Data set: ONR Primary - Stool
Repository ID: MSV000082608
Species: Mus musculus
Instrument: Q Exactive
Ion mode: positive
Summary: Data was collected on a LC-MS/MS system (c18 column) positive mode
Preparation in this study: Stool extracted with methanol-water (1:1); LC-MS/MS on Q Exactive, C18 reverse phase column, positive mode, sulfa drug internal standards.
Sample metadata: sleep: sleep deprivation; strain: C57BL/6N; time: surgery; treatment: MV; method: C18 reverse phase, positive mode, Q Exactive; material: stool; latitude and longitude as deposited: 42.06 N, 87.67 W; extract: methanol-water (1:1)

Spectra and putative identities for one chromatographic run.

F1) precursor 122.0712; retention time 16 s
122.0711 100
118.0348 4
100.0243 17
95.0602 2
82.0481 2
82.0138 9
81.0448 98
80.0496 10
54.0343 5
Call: Ion formula C6H8N3+; adduct and structure open. (p = 1.00)

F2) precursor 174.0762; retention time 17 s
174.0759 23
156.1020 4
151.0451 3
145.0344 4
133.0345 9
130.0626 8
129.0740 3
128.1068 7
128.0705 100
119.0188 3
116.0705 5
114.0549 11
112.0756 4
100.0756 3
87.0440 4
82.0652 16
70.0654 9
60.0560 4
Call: Fragment formulas: 128.0705 C6H10NO2+, 116.0705 C5H10NO2+, 114.0549 C5H8NO2+, 82.0652 C5H8N+, 70.0654 C4H8N+. C7H12NO4+; most likely C7H11NO4 as [M+H]+. No structure assigned. Likely class: Carboxylic acids and derivatives. (p = 0.94).
Chance of each structure for C7H11NO4 [M+H]+: 2,6-Piperidinedicarboxylic acid, O=C(O)C1CCCC(C(=O)O)N1: 14% | not listed: 86%

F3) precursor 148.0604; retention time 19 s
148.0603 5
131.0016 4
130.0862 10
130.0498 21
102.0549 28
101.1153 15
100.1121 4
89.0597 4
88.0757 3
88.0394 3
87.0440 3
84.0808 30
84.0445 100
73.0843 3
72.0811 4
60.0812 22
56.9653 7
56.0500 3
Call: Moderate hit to glutamic acid, NC(CCC(=O)O)C(=O)O; C5H9NO4 as [M+H]+. The formula is firmer than the structure.

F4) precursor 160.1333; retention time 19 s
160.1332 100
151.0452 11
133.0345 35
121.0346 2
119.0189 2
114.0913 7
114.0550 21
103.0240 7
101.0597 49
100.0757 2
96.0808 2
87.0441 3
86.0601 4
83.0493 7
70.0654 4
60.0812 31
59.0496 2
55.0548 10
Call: Ion formula C8H18NO2+; adduct and structure open. (p = 1.00)

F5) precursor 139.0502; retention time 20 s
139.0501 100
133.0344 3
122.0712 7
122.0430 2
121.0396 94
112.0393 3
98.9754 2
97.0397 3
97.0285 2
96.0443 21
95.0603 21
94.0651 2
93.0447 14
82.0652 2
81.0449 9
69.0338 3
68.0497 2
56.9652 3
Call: Assigned ions: 121.0396 C6H5N2O+, 95.0603 C5H7N2+, 93.0447 C5H5N2+. Tentative: Urocanic acid (C6H6N2O2, [M+H]+), O=C(O)C=Cc1c[nH]cn1, or a close isomer.

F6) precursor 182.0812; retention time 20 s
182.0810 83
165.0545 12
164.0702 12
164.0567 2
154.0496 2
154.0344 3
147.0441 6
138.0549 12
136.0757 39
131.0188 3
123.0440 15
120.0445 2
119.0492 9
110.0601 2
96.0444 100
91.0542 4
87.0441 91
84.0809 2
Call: Ion formula C9H12NO3+; adduct and structure open. (p = 1.00)

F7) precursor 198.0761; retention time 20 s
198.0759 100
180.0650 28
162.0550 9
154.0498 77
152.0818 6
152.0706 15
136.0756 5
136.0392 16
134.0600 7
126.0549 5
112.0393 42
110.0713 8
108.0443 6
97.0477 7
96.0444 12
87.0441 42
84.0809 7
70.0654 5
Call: Ion formula C9H12NO4+; adduct and structure open. (p = 0.99).
Chance of each structure for C9H11NO4 [M+H]+: CC(O)C1C(=O)N2C(C(=O)O)=CCC12: 37% | not listed: 63%

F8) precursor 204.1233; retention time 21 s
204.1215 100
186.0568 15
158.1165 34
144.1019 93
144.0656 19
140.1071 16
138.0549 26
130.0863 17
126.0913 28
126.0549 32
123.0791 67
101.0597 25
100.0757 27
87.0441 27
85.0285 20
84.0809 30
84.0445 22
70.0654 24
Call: Ion formula C9H18NO4+; adduct and structure open. Likely class: Carboxylic acids and derivatives. (p = 1.00)

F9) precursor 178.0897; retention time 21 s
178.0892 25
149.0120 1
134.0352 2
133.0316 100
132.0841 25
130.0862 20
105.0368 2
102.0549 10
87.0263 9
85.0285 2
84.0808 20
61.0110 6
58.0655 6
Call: C7H16NO2S+; most likely C7H15NO2S as [M+H]+. No structure assigned. (p = 1.00).
Chance of each structure for C7H15NO2S [M+H]+: 2-(dimethylamino)-4-methylsulfanylbutanoic acid, CSCCC(C(=O)O)N(C)C: 35% | 2-(ethylamino)-4-methylsulfanylbutanoic acid, CCNC(CCSC)C(=O)O: 6% | not listed: 59%

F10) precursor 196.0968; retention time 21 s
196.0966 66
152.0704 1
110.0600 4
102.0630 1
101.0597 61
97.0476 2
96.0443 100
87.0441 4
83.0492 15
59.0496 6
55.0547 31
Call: Ion formula C10H14NO3+; adduct and structure open. (p = 0.99).
Chance of each structure for C10H13NO3 [M+H]+: 5-(4-oxo-1-pyridinyl)pentanoic acid, O=C(O)CCCCn1ccc(=O)cc1: 14% | O=C([O-])CCCC[n+]1cccc(O)c1 (in silico): 3% | not listed: 83%

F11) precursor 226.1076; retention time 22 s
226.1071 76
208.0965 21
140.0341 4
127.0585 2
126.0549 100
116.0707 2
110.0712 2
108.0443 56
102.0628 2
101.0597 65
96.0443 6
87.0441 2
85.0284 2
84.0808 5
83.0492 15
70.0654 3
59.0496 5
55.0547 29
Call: C11H16NO4+; most likely C11H15NO4 as [M+H]+. No structure assigned. (p = 0.86)

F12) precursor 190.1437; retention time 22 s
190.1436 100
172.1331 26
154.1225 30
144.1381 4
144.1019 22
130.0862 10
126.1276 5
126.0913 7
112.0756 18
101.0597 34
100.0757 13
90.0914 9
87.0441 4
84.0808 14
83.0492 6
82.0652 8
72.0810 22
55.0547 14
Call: C9H20NO3+; most likely C9H19NO3 as [M+H]+. No structure assigned. (p = 0.99).
Chance of each structure for C9H19NO3 [M+H]+: CC(O)C(C)NCCCCC(=O)O (in silico): 8% | 5-(4-hydroxybutylamino)pentanoic acid, O=C(O)CCCCNCCCCO: 7% | not listed: 85%

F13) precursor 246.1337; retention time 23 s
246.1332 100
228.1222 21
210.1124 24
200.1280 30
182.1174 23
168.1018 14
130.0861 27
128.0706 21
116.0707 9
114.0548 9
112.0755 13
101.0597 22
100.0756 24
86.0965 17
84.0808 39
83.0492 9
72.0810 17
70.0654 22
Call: Best ion formula, uncertain: C11H20NO5+. (p = 0.78)

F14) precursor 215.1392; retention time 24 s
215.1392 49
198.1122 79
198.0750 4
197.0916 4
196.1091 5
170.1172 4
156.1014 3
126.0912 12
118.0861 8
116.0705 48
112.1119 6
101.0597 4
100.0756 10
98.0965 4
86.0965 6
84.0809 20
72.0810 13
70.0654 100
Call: C10H19N2O3+; most likely C10H18N2O3 as [M+H]+. No structure assigned. (p = 0.96).
Chance of each structure for C10H18N2O3 [M+H]+: 1-(5-aminopentanoyl)pyrrolidine-2-carboxylic acid, NCCCCC(=O)N1CCCC1C(=O)O (in silico): 19% | not listed: 81%

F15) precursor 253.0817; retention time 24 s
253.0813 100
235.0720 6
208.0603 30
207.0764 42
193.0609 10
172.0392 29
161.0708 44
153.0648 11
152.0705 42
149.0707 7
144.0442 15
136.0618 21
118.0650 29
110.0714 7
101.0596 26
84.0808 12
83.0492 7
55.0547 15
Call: Peaks explained: 207.0764 C10H11N2O3+, 161.0708 C9H9N2O+, 152.0705 C8H10NO2+. C11H13N2O5+; most likely C11H12N2O5 as [M+H]+. No structure assigned. (p = 0.85).
Chance of each structure for C11H12N2O5 [M+H]+: 2-[(2-aminobenzoyl)amino]butanedioic acid, Nc1ccccc1C(=O)NC(CC(=O)O)C(=O)O: 10% | not listed: 90%

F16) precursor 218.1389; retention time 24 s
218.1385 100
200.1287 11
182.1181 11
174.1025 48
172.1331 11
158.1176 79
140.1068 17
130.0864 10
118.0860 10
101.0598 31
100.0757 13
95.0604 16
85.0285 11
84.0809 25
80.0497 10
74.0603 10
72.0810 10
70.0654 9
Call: Ion formula C10H20NO4+; adduct and structure open. (p = 0.99)

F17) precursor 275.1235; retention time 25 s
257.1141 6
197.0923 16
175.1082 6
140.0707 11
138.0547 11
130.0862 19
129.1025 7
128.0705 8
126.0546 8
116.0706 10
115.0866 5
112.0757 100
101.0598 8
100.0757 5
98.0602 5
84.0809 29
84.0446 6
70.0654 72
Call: C11H19N2O6+; most likely C11H18N2O6 as [M+H]+. No structure assigned. (p = 0.98).
Chance of each structure for C11H18N2O6 [M+H]+: CC(=O)NCCCC(NC(=O)CCC(=O)O)C(=O)O (in silico): 9% | CC(=O)NC(CCCNC(=O)CCC(=O)O)C(=O)O (in silico): 6% | not listed: 85%

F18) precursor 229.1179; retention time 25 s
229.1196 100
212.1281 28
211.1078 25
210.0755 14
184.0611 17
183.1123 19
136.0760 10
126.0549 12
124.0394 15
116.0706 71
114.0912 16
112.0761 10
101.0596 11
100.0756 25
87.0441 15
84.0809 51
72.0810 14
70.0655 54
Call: Fragments: 116.0706 C5H10NO2+, 84.0809 C5H10N+, 70.0655 C4H8N+. Ion formula C10H17N2O4+; adduct and structure open. (p = 1.00)

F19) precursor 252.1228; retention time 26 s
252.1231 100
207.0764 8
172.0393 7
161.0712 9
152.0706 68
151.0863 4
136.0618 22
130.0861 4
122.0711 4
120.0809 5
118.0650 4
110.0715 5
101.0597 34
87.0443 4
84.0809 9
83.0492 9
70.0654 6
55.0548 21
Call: Ion formula C13H18NO4+; adduct and structure open. (p = 0.99)

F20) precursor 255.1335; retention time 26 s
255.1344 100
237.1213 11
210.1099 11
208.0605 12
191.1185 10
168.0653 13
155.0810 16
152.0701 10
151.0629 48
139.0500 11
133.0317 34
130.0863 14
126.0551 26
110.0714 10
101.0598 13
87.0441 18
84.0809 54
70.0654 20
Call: C12H19N2O4+; most likely C12H18N2O4 as [M+H]+. No structure assigned. (p = 0.95).
Chance of each structure for C12H18N2O4 [M+H]+: Pyridosine, Cc1cc(=O)c(O)cn1CCCCC(N)C(=O)O: 17% | Furosine, NC(CCCCNCC(=O)c1ccco1)C(=O)O: 7% | Cc1c(O)c(=O)ccn1CCCCC(N)C(=O)O: 4% | not listed: 72%

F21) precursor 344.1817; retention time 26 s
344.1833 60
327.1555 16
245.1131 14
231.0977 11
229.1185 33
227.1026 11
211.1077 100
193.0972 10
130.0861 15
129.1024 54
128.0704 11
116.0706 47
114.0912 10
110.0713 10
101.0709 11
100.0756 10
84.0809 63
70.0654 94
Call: C15H26N3O6+; most likely C15H25N3O6 as [M+H]+. No structure assigned. (p = 0.71)

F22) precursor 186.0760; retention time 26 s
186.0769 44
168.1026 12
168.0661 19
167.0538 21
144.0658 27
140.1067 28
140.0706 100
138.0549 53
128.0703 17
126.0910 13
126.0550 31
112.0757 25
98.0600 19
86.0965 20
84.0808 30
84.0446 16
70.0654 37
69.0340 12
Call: Ion formula C8H12NO4+; adduct and structure open. (p = 1.00).
Chance of each structure: N-acetylglucosamine, CC(=O)NC1C(O)OC(CO)C(O)C1O as [M+H-2H2O]+: 27% | CC(=O)NC1=CC(O)C(CO)OC1O as [M+H-H2O]+: 7% | CC(=O)NC1C2OCC(O2)C(O)C1O as [M+H-H2O]+: 6% | N-Acetyl-D-Mannosamine, CC(=O)NC(C=O)C(O)C(O)C(O)CO as [M+H-2H2O]+: 5% | CC(=O)NC1C(O)OC2COC1C2O as [M+H-H2O]+: 3% | not listed: 52%

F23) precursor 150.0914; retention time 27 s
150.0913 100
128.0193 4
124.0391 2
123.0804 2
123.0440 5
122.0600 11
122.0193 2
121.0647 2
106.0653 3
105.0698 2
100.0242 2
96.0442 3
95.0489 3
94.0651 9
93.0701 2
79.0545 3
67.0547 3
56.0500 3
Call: Ion formula C9H12NO+; adduct and structure open. (p = 0.99)

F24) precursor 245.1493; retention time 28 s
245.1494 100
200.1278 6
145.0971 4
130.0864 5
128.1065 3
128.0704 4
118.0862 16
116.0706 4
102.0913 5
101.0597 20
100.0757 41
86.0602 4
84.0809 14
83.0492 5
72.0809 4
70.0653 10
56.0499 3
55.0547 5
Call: Fragments: 101.0597 C5H9O2+, 100.0757 C5H10NO+. Ion formula C11H21N2O4+; adduct and structure open. (p = 1.00)

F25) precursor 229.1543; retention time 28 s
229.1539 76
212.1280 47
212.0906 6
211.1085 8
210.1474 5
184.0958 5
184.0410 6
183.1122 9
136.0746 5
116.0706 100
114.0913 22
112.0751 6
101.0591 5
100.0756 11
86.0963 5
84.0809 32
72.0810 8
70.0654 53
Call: C11H21N2O3+; most likely C11H20N2O3 as [M+H]+. No structure assigned. Likely class: Carboxylic acids and derivatives. (p = 0.97).
Chance of each structure for C11H20N2O3 [M+H]+: 1-(6-aminohexanoyl)pyrrolidine-2-carboxylic acid, NCCCCCC(=O)N1CCCC1C(=O)O (in silico): 19% | not listed: 81%

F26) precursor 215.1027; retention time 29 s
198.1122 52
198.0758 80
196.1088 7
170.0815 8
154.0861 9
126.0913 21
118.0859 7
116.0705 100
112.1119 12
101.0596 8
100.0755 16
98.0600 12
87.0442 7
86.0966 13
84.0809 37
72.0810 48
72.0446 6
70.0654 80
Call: Fragments: 198.0758 C9H12NO4+, 116.0705 C5H10NO2+, 70.0654 C4H8N+. C9H15N2O4+; most likely C9H14N2O4 as [M+H]+. No structure assigned. (p = 0.92).
Chance of each structure for C9H14N2O4 [M+H]+: NC(=O)CCC(=O)N1CCCC1C(=O)O (in silico): 16% | not listed: 84%

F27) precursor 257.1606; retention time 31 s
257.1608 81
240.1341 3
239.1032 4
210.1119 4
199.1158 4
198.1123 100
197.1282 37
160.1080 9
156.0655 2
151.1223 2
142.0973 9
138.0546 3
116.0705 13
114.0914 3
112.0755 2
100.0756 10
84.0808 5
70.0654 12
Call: C11H21N4O3+; most likely C11H20N4O3 as [M+H]+. No structure assigned. (p = 0.97).
Chance of each structure for C11H20N4O3 [M+H]+: N=C(N)NCCCCC(=O)N1CCCC1C(=O)O (in silico): 20% | not listed: 80%

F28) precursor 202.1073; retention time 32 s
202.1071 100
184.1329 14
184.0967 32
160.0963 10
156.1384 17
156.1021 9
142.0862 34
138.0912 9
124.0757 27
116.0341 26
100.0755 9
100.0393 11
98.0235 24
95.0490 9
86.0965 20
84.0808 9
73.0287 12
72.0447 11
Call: Ion formula C9H16NO4+; adduct and structure open. (p = 1.00)

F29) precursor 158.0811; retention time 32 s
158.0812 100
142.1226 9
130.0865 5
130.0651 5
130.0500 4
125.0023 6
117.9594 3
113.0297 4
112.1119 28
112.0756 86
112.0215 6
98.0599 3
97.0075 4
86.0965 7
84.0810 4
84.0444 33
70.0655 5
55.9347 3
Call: Ion formula C7H12NO3+; adduct and structure open. (p = 1.00).
Chance of each structure: 2-(ethylamino)pentanedioic acid, CCNC(CCC(=O)O)C(=O)O as [M+H-H2O]+: 10% | 1-ethyl-5-oxopyrrolidine-2-carboxylic acid, CCN1C(=O)CCC1C(=O)O as [M+H]+: 6% | not listed: 84%
